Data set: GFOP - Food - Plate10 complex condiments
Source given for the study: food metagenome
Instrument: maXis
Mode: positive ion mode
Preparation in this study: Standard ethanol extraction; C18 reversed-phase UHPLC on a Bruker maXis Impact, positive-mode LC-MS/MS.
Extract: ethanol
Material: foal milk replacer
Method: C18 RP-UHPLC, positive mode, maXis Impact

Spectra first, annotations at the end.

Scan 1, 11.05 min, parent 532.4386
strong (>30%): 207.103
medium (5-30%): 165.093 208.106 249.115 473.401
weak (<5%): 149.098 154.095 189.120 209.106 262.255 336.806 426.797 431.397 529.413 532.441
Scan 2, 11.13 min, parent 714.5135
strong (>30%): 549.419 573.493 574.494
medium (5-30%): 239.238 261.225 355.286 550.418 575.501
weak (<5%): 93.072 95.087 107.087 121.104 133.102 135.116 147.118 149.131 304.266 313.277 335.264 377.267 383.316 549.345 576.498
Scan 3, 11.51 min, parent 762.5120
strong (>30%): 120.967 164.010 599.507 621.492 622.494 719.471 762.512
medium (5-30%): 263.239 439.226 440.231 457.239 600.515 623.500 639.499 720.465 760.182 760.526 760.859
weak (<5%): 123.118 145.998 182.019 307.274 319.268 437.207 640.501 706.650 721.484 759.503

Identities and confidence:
1 (532.4386): Ion C33H58NO4+, likely [M+NH4]+ of C33H54O4; structure open.
Chance of each structure for C33H54O4 [M+NH4]+: C=C(CCCC(C)CCCC(C)CCCC(C)C)CCc1c(C)c(OC(C)=O)c(C)c(C)c1OC(C)=O (in silico) (0.11); CCCCCCCCCCCCCCCCC(C)=CCc1c(C)c(OC(C)=O)c(C)c(C)c1OC(C)=O (0.06); something else (0.83)
2 (714.5135): Ion C39H73NO8P+, likely [M+H]+ of C39H72NO8P; structure open.
3 (762.5120): Ion C41H74NNaO8P+, likely [M+Na]+ of C41H74NO8P; structure open. Likely class: Glycerophospholipids.
